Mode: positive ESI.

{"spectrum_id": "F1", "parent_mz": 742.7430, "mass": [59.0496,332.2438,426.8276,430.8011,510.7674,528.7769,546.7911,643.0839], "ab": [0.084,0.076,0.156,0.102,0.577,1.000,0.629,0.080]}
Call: No confident match or formula.

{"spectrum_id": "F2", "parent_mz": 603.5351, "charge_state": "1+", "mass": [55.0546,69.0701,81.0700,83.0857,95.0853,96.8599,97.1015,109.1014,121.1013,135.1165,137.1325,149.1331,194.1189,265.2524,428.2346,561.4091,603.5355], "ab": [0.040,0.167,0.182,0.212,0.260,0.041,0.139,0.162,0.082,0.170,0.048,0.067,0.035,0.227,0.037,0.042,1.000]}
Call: Ion formula C39H71O4+; adduct and structure open. Confidence 1.00.

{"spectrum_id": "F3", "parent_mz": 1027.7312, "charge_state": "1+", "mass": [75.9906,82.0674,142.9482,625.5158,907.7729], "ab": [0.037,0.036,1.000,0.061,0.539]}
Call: No confident match or formula.

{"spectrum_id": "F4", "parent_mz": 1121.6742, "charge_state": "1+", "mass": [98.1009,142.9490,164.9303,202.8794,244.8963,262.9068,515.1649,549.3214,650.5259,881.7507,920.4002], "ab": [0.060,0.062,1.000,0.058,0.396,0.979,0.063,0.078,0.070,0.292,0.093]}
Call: No annotation.

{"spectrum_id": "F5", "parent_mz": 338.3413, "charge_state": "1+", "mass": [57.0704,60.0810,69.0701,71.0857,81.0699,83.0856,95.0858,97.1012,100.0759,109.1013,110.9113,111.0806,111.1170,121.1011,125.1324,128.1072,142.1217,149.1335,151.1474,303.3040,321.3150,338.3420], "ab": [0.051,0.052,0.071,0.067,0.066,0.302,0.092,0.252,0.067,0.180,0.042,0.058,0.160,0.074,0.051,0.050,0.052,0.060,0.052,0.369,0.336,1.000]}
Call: [M+H]+ of FA 22:1 amide, C22H43NO. Confidence 0.96.

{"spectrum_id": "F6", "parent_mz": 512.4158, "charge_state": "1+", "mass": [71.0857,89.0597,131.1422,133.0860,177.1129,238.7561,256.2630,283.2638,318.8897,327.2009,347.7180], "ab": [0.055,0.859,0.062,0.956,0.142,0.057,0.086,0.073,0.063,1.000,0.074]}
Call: C26H58NO8+; most likely C26H54O8 as [M+NH4]+. No structure assigned. Confidence 0.94.
Candidates for C26H54O8 [M+NH4]+, with the chance of each: Dodecylheptaglycol, CCCCCCCCCCCCOCCOCCOCCOCCOCCOCCOCCO, p=30% | CCCCCCCCCCC(C)OCCOCCOCCOCCOCCOCCOCCO (in silico), p=5% | other, p=65%

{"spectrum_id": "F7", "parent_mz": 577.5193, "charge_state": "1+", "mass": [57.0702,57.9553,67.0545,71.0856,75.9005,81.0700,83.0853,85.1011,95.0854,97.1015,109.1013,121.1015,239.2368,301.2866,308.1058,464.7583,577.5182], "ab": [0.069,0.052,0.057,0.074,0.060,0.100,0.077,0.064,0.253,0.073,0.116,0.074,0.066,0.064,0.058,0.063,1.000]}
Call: Ion formula C37H69O4+; adduct and structure open. Likely class: Glycerolipids. Confidence 1.00.

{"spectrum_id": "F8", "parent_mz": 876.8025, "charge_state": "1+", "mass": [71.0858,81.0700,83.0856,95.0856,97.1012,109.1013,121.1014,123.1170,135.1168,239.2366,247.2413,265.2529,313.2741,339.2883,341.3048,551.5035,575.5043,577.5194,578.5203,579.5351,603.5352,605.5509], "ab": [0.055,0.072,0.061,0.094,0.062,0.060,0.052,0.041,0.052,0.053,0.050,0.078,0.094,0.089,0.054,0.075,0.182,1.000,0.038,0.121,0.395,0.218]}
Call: [M+NH4]+ of TG 52:2, C55H102O6 (rule-based lipid annotation). Only the total of carbons and double bonds is known.

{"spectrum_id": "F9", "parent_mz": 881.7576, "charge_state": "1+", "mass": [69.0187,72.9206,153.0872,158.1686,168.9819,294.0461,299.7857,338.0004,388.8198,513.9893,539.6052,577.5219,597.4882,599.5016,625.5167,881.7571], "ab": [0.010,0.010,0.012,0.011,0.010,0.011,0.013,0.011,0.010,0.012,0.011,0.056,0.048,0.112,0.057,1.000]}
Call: Best ion formula, uncertain: C55H102NaO6+.

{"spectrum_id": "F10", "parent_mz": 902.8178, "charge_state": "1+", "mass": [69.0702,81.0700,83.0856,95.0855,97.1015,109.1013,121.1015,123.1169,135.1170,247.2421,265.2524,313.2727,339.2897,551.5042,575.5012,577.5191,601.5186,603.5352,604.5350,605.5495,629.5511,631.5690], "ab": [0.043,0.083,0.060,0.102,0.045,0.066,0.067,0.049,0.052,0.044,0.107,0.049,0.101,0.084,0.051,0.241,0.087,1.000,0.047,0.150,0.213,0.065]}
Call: [M+NH4]+ of TG 54:3, C57H104O6 (rule-based lipid annotation).

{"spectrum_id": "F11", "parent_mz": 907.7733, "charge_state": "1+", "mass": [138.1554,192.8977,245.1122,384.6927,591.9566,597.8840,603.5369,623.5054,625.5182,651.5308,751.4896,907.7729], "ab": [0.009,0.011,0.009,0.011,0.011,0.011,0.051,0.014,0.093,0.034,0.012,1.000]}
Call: Best ion formula, uncertain: C57H104NaO6+.

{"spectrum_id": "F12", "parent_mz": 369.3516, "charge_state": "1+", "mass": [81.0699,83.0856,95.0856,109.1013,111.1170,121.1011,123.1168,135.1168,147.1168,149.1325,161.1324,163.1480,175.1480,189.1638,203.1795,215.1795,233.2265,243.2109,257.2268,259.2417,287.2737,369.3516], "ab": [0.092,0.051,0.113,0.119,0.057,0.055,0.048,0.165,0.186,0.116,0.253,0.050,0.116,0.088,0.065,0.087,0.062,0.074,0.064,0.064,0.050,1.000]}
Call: Ion formula C27H45+; adduct and structure open. Confidence 1.00.

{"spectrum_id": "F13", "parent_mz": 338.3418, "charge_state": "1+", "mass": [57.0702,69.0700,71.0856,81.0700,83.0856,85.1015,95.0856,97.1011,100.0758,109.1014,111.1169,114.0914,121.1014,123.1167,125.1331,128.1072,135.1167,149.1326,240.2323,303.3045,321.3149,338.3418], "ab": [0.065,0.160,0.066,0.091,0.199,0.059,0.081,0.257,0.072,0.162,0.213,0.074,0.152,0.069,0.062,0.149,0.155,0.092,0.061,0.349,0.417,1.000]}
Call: C22H44NO+; most likely C22H43NO as [M+H]+. No structure assigned. Confidence 0.97.

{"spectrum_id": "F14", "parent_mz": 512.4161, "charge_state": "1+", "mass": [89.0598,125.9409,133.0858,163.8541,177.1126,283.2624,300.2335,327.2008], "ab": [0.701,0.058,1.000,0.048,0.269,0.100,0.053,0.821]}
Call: C26H58NO8+; most likely C26H54O8 as [M+NH4]+. No structure assigned. Likely class: Organooxygen compounds. Confidence 0.95.
Candidates for C26H54O8 [M+NH4]+, with the chance of each: Dodecylheptaglycol, CCCCCCCCCCCCOCCOCCOCCOCCOCCOCCOCCO, p=30% | CCCCCCCCCCC(C)OCCOCCOCCOCCOCCOCCOCCO (in silico), p=5% | other, p=65%

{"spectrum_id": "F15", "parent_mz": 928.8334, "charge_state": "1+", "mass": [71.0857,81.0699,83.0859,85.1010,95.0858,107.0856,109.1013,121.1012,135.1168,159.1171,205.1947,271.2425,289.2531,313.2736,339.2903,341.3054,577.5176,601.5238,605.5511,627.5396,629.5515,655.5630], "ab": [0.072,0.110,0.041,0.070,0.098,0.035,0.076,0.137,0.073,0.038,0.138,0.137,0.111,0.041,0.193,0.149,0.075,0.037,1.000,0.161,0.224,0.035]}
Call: Lipid: TG 56:4 (C59H106O6, [M+NH4]+).

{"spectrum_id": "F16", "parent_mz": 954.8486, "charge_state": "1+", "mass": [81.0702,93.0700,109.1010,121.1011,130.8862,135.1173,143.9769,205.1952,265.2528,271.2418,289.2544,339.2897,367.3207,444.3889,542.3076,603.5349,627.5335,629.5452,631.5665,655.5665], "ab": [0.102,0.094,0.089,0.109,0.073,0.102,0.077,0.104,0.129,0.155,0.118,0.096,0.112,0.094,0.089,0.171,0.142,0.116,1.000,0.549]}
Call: Lipid: TG 58:5 (C61H108O6, [M+NH4]+). Sum composition; the individual chains are not resolved.

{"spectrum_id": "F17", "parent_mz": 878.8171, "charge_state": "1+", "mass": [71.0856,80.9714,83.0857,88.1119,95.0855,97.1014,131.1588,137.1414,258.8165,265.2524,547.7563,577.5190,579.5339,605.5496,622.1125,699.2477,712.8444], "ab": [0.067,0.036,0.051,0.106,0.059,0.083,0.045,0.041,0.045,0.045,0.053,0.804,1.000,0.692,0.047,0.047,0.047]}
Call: Ion formula C55H108NO6+; adduct and structure open. Confidence 1.00.

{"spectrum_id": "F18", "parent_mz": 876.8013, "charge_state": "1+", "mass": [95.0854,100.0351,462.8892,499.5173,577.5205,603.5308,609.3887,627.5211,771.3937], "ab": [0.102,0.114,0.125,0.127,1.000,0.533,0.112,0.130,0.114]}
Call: [M+NH4]+ of TG 52:2, C55H102O6 (rule-based lipid annotation).

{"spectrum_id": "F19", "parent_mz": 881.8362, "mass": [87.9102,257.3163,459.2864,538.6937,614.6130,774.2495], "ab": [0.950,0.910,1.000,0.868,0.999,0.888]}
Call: No confident match or formula.

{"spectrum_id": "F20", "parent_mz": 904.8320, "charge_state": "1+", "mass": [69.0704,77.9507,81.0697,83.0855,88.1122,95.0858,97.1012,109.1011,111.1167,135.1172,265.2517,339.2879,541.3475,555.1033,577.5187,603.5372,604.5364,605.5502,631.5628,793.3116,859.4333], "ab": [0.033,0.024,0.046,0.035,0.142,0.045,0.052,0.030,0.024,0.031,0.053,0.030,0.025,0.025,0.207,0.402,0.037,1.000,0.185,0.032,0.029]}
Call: Ion formula C57H110NO6+; adduct and structure open. Likely class: Glycerolipids. Confidence 1.00.

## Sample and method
Source: Homo sapiens
Instrument: Thermo Q Exactive Orbitrap
Material: LNCaP AI cells
Strain: LNCaP AI
Method: positive polarity, reversed-phase C18
Extract: butanol-methanol (1:1)
Sample metadata: chromatography: Reversed phase; Acquity CSH C18 (100 x 2.1mm, 1.7um)
Study: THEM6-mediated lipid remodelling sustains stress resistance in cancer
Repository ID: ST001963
